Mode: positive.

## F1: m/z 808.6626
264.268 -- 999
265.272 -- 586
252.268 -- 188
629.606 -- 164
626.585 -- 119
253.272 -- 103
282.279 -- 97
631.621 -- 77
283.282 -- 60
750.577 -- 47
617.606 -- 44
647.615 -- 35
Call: Head-group and chain ions give hexosylceramide: HexCer 18:1;O2/24:2, C48H89NO8, [M+H]+. Eluted at 60.0 min.
Annotated peaks: 252.268 = C17H34N+ | 264.268 = C18H34N+ | 282.279 = C18H36NO+ | 626.585 = C42H76NO2+ | 629.606 = C39H81O5+

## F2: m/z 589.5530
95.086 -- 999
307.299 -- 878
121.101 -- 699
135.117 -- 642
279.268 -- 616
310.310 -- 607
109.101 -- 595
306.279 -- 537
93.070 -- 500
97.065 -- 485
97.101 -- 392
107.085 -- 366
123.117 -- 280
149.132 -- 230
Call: Composition C39H73O3+; not identified further. (p = 0.99). Eluted at 59.7 min.
Annotated peaks: 93.070 = C7H9+ | 95.086 = C7H11+ | 97.065 = C6H9O+ | 97.101 = C7H13+ | 107.085 = C8H11+ | 109.101 = C8H13+ | 121.101 = C9H13+ | 123.117 = C9H15+ | 135.117 = C10H15+ | 149.132 = C11H17+ | 279.268 = C19H35O+ | 307.299 = C21H39O+

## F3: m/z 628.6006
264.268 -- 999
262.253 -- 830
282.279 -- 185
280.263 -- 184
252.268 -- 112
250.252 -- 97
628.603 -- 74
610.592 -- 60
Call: [M+H-H2O]+ of Cer 42:3;O2, C42H79NO3 (rule-based lipid annotation). Eluted at 58.7 min.
Annotated peaks: 250.252 = C17H32N+ | 252.268 = C17H34N+ | 262.253 = C18H32N+ | 264.268 = C18H34N+ | 280.263 = C18H34NO+ | 282.279 = C18H36NO+ | 610.592 = C42H76NO+ loss of H2O | 628.603 = C42H78NO2+ precursor

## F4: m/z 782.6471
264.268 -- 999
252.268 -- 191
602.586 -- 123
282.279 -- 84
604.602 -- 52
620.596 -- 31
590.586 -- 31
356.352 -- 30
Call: Level 3: HexCer 18:1;O2/22:1 | C46H87NO8 | [M+H]+. Eluted at 60.2 min.
Annotated peaks: 252.268 = C17H34N+ | 264.268 = C18H34N+ | 282.279 = C18H36NO+ | 602.586 = C40H76NO2+ | 604.602 = C40H78NO2+

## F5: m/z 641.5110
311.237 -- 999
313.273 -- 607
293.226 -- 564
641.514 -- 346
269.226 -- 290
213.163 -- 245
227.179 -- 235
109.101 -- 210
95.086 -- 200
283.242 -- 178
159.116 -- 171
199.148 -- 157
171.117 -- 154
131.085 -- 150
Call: Tentative composition C41H69O5+. Eluted at 57.9 min.
Annotated peaks: 95.086 = C7H11+ | 109.101 = C8H13+ | 131.085 = C10H11+ | 159.116 = C12H15+ | 171.117 = C13H15+ | 199.148 = C15H19+ | 213.163 = C16H21+ | 227.179 = C17H23+ | 269.226 = C20H29+ | 283.242 = C21H31+ | 293.226 = C22H29+ | 311.237 = C22H31O+ | 313.273 = C19H37O3+ | 641.514 = C41H69O5+ precursor

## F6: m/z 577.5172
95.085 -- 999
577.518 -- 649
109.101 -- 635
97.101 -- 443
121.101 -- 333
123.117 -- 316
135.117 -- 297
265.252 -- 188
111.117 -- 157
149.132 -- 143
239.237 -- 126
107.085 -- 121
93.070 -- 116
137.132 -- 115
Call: Composition C37H69O4+; not identified further. Class: Glycerolipids. (p = 1.00). Eluted at 56.7 min.
Annotated peaks: 93.070 = C7H9+ | 95.085 = C7H11+ | 97.101 = C7H13+ | 107.085 = C8H11+ | 109.101 = C8H13+ | 111.117 = C8H15+ | 121.101 = C9H13+ | 123.117 = C9H15+ | 135.117 = C10H15+ | 137.132 = C10H17+ | 149.132 = C11H17+ | 239.237 = C16H31O+ | 265.252 = C18H33O+ | 577.518 = C37H69O4+ precursor

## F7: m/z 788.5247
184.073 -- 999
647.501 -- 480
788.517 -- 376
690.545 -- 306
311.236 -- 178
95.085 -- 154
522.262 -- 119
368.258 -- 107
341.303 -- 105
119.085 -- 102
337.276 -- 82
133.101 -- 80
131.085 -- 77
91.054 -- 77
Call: Composition C45H75NO8P+; not identified further. Class: Glycerophospholipids. (p = 1.00). Eluted at 49.0 min.
Annotated peaks: 91.054 = C7H7+ | 95.085 = C7H11+ | 119.085 = C9H11+ | 131.085 = C10H11+ | 133.101 = C10H13+ | 184.073 = C5H15NO4P+ | 311.236 = C22H31O+ | 341.303 = C21H41O3+ | 368.258 = C24H34NO2+ | 522.262 = C27H41NO7P+ | 690.545 = C45H72NO4+ loss of H3PO4 | 788.517 = C45H75NO8P+ precursor

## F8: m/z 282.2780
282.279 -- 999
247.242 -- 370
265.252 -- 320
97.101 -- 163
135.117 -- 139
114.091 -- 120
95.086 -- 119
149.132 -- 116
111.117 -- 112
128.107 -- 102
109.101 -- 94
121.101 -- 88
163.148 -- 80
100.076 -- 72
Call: Composition C18H36NO+; not identified further. Class: Fatty Acyls. (p = 1.00). Eluted at 59.2 min.
Annotated peaks: 95.086 = C7H11+ | 97.101 = C7H13+ | 100.076 = C5H10NO+ | 109.101 = C8H13+ | 111.117 = C8H15+ | 114.091 = C6H12NO+ | 121.101 = C9H13+ | 128.107 = C7H14NO+ | 135.117 = C10H15+ | 149.132 = C11H17+ | 247.242 = C18H31+ loss of H2O + NH3 | 265.252 = C18H33O+ loss of NH3 | 282.279 = C18H36NO+ precursor

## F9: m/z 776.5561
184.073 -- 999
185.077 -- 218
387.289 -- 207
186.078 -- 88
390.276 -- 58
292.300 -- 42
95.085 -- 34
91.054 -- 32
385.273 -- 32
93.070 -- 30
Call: Composition C45H79NO7P+; not identified further. Class: Glycerophospholipids. (p = 0.92). Eluted at 56.3 min.
Annotated peaks: 184.073 = C5H15NO4P+ | 292.300 = C20H38N+ | 387.289 = C25H39O3+ | 390.276 = C20H41NO4P+

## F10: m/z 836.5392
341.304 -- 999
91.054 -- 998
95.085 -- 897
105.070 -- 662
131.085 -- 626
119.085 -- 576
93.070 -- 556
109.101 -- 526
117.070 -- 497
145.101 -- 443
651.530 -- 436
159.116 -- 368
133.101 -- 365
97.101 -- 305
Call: Lipid: PS 40:6 (C46H78NO10P, [M+H]+). Eluted at 48.6 min.
Annotated peaks: 91.054 = C7H7+ | 93.070 = C7H9+ | 95.085 = C7H11+ | 97.101 = C7H13+ | 105.070 = C8H9+ | 109.101 = C8H13+ | 117.070 = C9H9+ | 119.085 = C9H11+ | 131.085 = C10H11+ | 133.101 = C10H13+ | 145.101 = C11H13+ | 159.116 = C12H15+ | 341.304 = C21H41O3+

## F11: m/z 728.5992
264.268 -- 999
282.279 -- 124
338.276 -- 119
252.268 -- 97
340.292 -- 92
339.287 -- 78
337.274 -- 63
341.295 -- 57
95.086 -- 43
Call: [M+H]+ of HexCer 18:1;O2/18:0, C42H81NO8 (rule-based lipid annotation). Double-bond positions are not determined. Eluted at 55.2 min.
Annotated peaks: 95.086 = C7H11+ | 252.268 = C17H34N+ | 264.268 = C18H34N+ | 282.279 = C18H36NO+ | 337.274 = C21H37O3+

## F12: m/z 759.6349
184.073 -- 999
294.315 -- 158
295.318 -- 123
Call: Ion C43H88N2O6P+, likely [M+H]+ of C43H87N2O6P; structure open. Class: Sphingolipids. (p = 1.00). Eluted at 56.9 min.
Annotated peaks: 184.073 = C5H15NO4P+ | 294.315 = C20H40N+

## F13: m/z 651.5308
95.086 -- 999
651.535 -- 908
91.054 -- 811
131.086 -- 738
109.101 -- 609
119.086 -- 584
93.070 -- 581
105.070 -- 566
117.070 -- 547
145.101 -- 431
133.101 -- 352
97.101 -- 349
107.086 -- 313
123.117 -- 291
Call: Ion C43H71O4+, likely [M+H-H2O]+ of C43H72O5; structure open. Class: Glycerolipids. (p = 0.95). Eluted at 55.3 min.
Annotated peaks: 91.054 = C7H7+ | 93.070 = C7H9+ | 95.086 = C7H11+ | 97.101 = C7H13+ | 105.070 = C8H9+ | 107.086 = C8H11+ | 109.101 = C8H13+ | 117.070 = C9H9+ | 119.086 = C9H11+ | 123.117 = C9H15+ | 131.086 = C10H11+ | 133.101 = C10H13+ | 145.101 = C11H13+ | 651.535 = C43H71O4+ precursor

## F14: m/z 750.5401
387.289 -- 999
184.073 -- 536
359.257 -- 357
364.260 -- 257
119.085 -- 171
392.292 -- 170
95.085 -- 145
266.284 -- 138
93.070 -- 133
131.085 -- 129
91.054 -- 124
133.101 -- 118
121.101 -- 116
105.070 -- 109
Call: Composition C43H77NO7P+; not identified further. Class: Glycerophospholipids. (p = 1.00). Eluted at 55.8 min.
Annotated peaks: 91.054 = C7H7+ | 93.070 = C7H9+ | 95.085 = C7H11+ | 105.070 = C8H9+ | 119.085 = C9H11+ | 121.101 = C9H13+ | 131.085 = C10H11+ | 133.101 = C10H13+ | 184.073 = C5H15NO4P+ | 266.284 = C18H36N+ | 359.257 = C23H35O3+ | 364.260 = C18H39NO4P+ | 387.289 = C25H39O3+ | 392.292 = C20H43NO4P+

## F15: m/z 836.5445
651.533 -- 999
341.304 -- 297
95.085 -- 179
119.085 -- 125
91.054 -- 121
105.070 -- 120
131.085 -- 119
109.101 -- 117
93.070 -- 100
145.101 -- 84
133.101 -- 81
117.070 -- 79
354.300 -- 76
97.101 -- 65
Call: Lipid: PS 40:6 (C46H78NO10P, [M+H]+). Eluted at 49.6 min.
Annotated peaks: 91.054 = C7H7+ | 93.070 = C7H9+ | 95.085 = C7H11+ | 97.101 = C7H13+ | 105.070 = C8H9+ | 109.101 = C8H13+ | 117.070 = C9H9+ | 119.085 = C9H11+ | 131.085 = C10H11+ | 133.101 = C10H13+ | 145.101 = C11H13+ | 341.304 = C21H41O3+ | 354.300 = C21H40NO3+

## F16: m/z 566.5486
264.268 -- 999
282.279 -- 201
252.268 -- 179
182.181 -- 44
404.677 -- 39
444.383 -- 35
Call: Head-group and chain ions give ceramide: Cer 18:1;O2/18:0, C36H71NO3, [M+H]+. Double-bond positions are not determined. Eluted at 58.2 min.
Annotated peaks: 252.268 = C17H34N+ | 264.268 = C18H34N+ | 282.279 = C18H36NO+

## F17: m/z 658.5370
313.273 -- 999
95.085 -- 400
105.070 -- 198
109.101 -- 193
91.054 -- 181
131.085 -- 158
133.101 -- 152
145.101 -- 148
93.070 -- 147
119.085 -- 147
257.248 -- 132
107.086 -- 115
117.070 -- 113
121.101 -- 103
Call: Lipid DG 16:0_22:6 (C41H68O5, [M+NH4]+), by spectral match. (diacylglycerol). Eluted at 57.7 min.
Annotated peaks: 91.054 = C7H7+ | 93.070 = C7H9+ | 95.085 = C7H11+ | 105.070 = C8H9+ | 107.086 = C8H11+ | 109.101 = C8H13+ | 117.070 = C9H9+ | 119.085 = C9H11+ | 121.101 = C9H13+ | 131.085 = C10H11+ | 133.101 = C10H13+ | 145.101 = C11H13+ | 257.248 = C16H33O2+ | 313.273 = C19H37O3+

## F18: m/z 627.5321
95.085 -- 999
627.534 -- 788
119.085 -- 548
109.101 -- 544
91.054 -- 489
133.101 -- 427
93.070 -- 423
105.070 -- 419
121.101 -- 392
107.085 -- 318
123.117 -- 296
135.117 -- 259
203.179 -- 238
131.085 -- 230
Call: Ion C41H71O4+, likely [M+H-H2O]+ of C41H72O5; structure open. Class: Glycerolipids. (p = 0.96). Eluted at 48.4 min.
Annotated peaks: 91.054 = C7H7+ | 93.070 = C7H9+ | 95.085 = C7H11+ | 105.070 = C8H9+ | 107.085 = C8H11+ | 109.101 = C8H13+ | 119.085 = C9H11+ | 121.101 = C9H13+ | 123.117 = C9H15+ | 131.085 = C10H11+ | 133.101 = C10H13+ | 135.117 = C10H15+ | 203.179 = C15H23+ | 627.534 = C41H71O4+ precursor

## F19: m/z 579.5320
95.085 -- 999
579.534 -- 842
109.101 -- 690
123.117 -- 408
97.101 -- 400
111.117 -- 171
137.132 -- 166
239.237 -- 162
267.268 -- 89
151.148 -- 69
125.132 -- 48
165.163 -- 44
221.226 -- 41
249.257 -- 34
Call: Composition C37H71O4+; not identified further. Class: Glycerolipids. (p = 1.00). Eluted at 57.7 min.
Annotated peaks: 95.085 = C7H11+ | 97.101 = C7H13+ | 109.101 = C8H13+ | 111.117 = C8H15+ | 123.117 = C9H15+ | 125.132 = C9H17+ | 137.132 = C10H17+ | 151.148 = C11H19+ | 165.163 = C12H21+ | 221.226 = C16H29+ | 239.237 = C16H31O+ | 267.268 = C18H35O+ | 579.534 = C37H71O4+ precursor

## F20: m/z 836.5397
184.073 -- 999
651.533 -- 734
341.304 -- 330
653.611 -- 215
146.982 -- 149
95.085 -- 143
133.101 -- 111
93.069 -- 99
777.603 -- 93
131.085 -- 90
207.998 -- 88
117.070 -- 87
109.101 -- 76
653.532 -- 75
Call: Ion C46H79NO10P+, likely [M+H]+ of C46H78NO10P; structure open. Class: Glycerophospholipids. (p = 0.96). Eluted at 58.6 min.
Annotated peaks: 93.069 = C7H9+ | 95.085 = C7H11+ | 109.101 = C8H13+ | 117.070 = C9H9+ | 131.085 = C10H11+ | 133.101 = C10H13+ | 184.073 = C5H15NO4P+ | 341.304 = C21H41O3+ | 653.532 = C39H73O7+ | 653.611 = C44H79NO2+•

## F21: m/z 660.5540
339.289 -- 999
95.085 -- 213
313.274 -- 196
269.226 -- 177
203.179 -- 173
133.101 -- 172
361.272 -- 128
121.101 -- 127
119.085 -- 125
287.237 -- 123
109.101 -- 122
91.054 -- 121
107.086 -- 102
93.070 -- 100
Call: [M+NH4]+ of DG 38:5, C41H70O5 (rule-based lipid annotation). Eluted at 58.6 min.
Annotated peaks: 91.054 = C7H7+ | 93.070 = C7H9+ | 95.085 = C7H11+ | 107.086 = C8H11+ | 109.101 = C8H13+ | 119.085 = C9H11+ | 121.101 = C9H13+ | 133.101 = C10H13+ | 203.179 = C15H23+ | 269.226 = C20H29+ | 287.237 = C20H31O+ | 313.274 = C19H37O3+ | 339.289 = C21H39O3+ | 361.272 = C23H37O3+

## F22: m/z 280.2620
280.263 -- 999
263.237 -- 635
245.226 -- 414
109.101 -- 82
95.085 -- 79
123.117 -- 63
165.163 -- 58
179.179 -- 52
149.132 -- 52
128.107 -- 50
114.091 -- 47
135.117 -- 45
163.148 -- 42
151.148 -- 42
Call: Composition C18H34NO+; not identified further. Class: Fatty Acyls. (p = 1.00). Eluted at 51.3 min.
Annotated peaks: 95.085 = C7H11+ | 109.101 = C8H13+ | 114.091 = C6H12NO+ | 123.117 = C9H15+ | 128.107 = C7H14NO+ | 135.117 = C10H15+ | 149.132 = C11H17+ | 151.148 = C11H19+ | 163.148 = C12H19+ | 165.163 = C12H21+ | 179.179 = C13H23+ | 245.226 = C18H29+ loss of H2O + NH3 | 263.237 = C18H31O+ loss of NH3 | 280.263 = C18H34NO+ precursor

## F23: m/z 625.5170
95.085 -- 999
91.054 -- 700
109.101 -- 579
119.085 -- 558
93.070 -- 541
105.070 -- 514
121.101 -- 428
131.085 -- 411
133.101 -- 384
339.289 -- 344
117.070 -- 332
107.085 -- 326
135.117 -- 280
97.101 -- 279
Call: Ion C41H69O4+, likely [M+H-H2O]+ of C41H70O5; structure open. Class: Glycerolipids. (p = 0.98). Eluted at 53.0 min.
Annotated peaks: 91.054 = C7H7+ | 93.070 = C7H9+ | 95.085 = C7H11+ | 97.101 = C7H13+ | 105.070 = C8H9+ | 107.085 = C8H11+ | 109.101 = C8H13+ | 117.070 = C9H9+ | 119.085 = C9H11+ | 121.101 = C9H13+ | 131.085 = C10H11+ | 133.101 = C10H13+ | 135.117 = C10H15+ | 339.289 = C21H39O3+

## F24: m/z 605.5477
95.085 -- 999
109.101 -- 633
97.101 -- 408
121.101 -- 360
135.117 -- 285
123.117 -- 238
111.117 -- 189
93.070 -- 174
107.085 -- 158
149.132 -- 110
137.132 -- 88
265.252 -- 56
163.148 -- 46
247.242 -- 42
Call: Ion C39H73O4+, likely [M+H-H2O]+ of C39H74O5; structure open. Class: Glycerolipids. (p = 0.94). Eluted at 52.7 min.
Annotated peaks: 93.070 = C7H9+ | 95.085 = C7H11+ | 97.101 = C7H13+ | 107.085 = C8H11+ | 109.101 = C8H13+ | 111.117 = C8H15+ | 121.101 = C9H13+ | 123.117 = C9H15+ | 135.117 = C10H15+ | 137.132 = C10H17+ | 149.132 = C11H17+ | 163.148 = C12H19+ | 247.242 = C18H31+ | 265.252 = C18H33O+

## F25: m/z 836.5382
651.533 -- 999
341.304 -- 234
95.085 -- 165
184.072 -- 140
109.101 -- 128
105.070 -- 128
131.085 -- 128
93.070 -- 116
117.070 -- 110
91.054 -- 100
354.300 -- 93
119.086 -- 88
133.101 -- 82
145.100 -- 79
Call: PS 40:6, C46H78NO10P, [M+H]+; phosphatidylserine by its class-specific fragments. Eluted at 50.7 min.
Annotated peaks: 91.054 = C7H7+ | 93.070 = C7H9+ | 95.085 = C7H11+ | 105.070 = C8H9+ | 109.101 = C8H13+ | 117.070 = C9H9+ | 119.086 = C9H11+ | 131.085 = C10H11+ | 133.101 = C10H13+ | 145.100 = C11H13+ | 341.304 = C21H41O3+ | 354.300 = C21H40NO3+

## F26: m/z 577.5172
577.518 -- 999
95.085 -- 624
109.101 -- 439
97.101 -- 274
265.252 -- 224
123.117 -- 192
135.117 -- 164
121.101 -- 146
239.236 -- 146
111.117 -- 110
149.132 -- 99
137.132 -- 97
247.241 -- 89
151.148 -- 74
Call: Composition C37H69O4+; not identified further. Class: Glycerolipids. (p = 1.00). Eluted at 49.2 min.
Annotated peaks: 95.085 = C7H11+ | 97.101 = C7H13+ | 109.101 = C8H13+ | 111.117 = C8H15+ | 121.101 = C9H13+ | 123.117 = C9H15+ | 135.117 = C10H15+ | 137.132 = C10H17+ | 149.132 = C11H17+ | 151.148 = C11H19+ | 239.236 = C16H31O+ | 247.241 = C18H31+ | 265.252 = C18H33O+ | 577.518 = C37H69O4+ precursor

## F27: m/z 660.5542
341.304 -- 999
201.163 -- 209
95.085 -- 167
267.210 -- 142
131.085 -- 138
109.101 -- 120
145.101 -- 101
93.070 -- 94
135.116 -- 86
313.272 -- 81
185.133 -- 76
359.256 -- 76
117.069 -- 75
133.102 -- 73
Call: Ion C41H74NO5+, likely [M+NH4]+ of C41H70O5; structure open. Class: Glycerolipids. (p = 0.97). Eluted at 59.6 min.
Annotated peaks: 93.070 = C7H9+ | 95.085 = C7H11+ | 109.101 = C8H13+ | 117.069 = C9H9+ | 131.085 = C10H11+ | 135.116 = C10H15+ | 145.101 = C11H13+ | 185.133 = C14H17+ | 201.163 = C15H21+ | 267.210 = C20H27+ | 313.272 = C19H37O3+ | 341.304 = C21H41O3+

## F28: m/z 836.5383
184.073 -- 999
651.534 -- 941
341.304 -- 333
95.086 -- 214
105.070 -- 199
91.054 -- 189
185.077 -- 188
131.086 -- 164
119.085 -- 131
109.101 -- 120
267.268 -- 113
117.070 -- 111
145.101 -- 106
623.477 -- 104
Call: Level 3: PS 40:6 | C46H78NO10P | [M+H]+. Eluted at 51.8 min.
Annotated peaks: 91.054 = C7H7+ | 95.086 = C7H11+ | 105.070 = C8H9+ | 109.101 = C8H13+ | 117.070 = C9H9+ | 119.085 = C9H11+ | 131.086 = C10H11+ | 145.101 = C11H13+ | 267.268 = C18H35O+ | 341.304 = C21H41O3+ | 623.477 = C37H68O5P+

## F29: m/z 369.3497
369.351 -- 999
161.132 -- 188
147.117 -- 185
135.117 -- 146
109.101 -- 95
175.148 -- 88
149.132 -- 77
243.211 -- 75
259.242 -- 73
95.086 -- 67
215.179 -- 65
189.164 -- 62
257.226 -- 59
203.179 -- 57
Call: Composition C27H45+; not identified further. Class: Steroids and steroid derivatives. (p = 1.00). Eluted at 50.6 min.
Annotated peaks: 95.086 = C7H11+ | 109.101 = C8H13+ | 135.117 = C10H15+ | 147.117 = C11H15+ | 149.132 = C11H17+ | 161.132 = C12H17+ | 175.148 = C13H19+ | 189.164 = C14H21+ | 203.179 = C15H23+ | 215.179 = C16H23+ | 243.211 = C18H27+ | 257.226 = C19H29+ | 259.242 = C19H31+ | 369.351 = C27H45+ precursor

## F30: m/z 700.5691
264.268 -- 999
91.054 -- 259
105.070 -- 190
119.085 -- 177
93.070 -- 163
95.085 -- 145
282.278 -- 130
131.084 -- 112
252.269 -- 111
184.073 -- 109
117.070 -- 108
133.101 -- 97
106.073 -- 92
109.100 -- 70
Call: [M+H]+ of HexCer 18:1;O2/16:0, C40H77NO8 (rule-based lipid annotation). Double-bond positions are not determined. Eluted at 51.7 min.
Annotated peaks: 91.054 = C7H7+ | 93.070 = C7H9+ | 95.085 = C7H11+ | 105.070 = C8H9+ | 109.100 = C8H13+ | 117.070 = C9H9+ | 119.085 = C9H11+ | 133.101 = C10H13+ | 252.269 = C17H34N+ | 264.268 = C18H34N+ | 282.278 = C18H36NO+

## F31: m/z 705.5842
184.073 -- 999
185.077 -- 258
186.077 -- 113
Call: Lipid SM 34:0;O2 (C39H81N2O6P, [M+H]+); chains and positions are not fixed. (p = 0.98). Eluted at 49.2 min.
Annotated peaks: 184.073 = C5H15NO4P+

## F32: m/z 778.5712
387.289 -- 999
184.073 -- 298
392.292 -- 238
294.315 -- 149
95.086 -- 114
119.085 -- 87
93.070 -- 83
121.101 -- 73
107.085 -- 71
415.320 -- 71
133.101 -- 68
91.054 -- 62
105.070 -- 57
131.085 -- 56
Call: Composition C45H81NO7P+; not identified further. Class: Glycerophospholipids. (p = 1.00). Eluted at 57.8 min.
Annotated peaks: 91.054 = C7H7+ | 93.070 = C7H9+ | 95.086 = C7H11+ | 105.070 = C8H9+ | 107.085 = C8H11+ | 119.085 = C9H11+ | 121.101 = C9H13+ | 131.085 = C10H11+ | 133.101 = C10H13+ | 184.073 = C5H15NO4P+ | 294.315 = C20H40N+ | 387.289 = C25H39O3+ | 392.292 = C20H43NO4P+ | 415.320 = C27H43O3+

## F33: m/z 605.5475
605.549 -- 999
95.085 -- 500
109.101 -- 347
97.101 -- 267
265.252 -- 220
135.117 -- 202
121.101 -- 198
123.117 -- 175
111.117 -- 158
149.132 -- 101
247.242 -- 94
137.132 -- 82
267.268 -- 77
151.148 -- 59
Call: Composition C39H73O4+; not identified further. Class: Glycerolipids. (p = 1.00). Eluted at 58.1 min.
Annotated peaks: 95.085 = C7H11+ | 97.101 = C7H13+ | 109.101 = C8H13+ | 111.117 = C8H15+ | 121.101 = C9H13+ | 123.117 = C9H15+ | 135.117 = C10H15+ | 137.132 = C10H17+ | 149.132 = C11H17+ | 151.148 = C11H19+ | 247.242 = C18H31+ | 265.252 = C18H33O+ | 267.268 = C18H35O+ | 605.549 = C39H73O4+ precursor

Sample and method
Sample origin: Mus musculus
Acquired on: LTQ Orbitrap Velos
Run details: treatment: wild-type West Nile virus; time: 6 days; method: LC-MS/MS lipidomics, positive mode, C18 150 mm; material: brain cortex; extract: MPLEx chloroform/methanol, lipid phase; strain: C57BL/6J
Data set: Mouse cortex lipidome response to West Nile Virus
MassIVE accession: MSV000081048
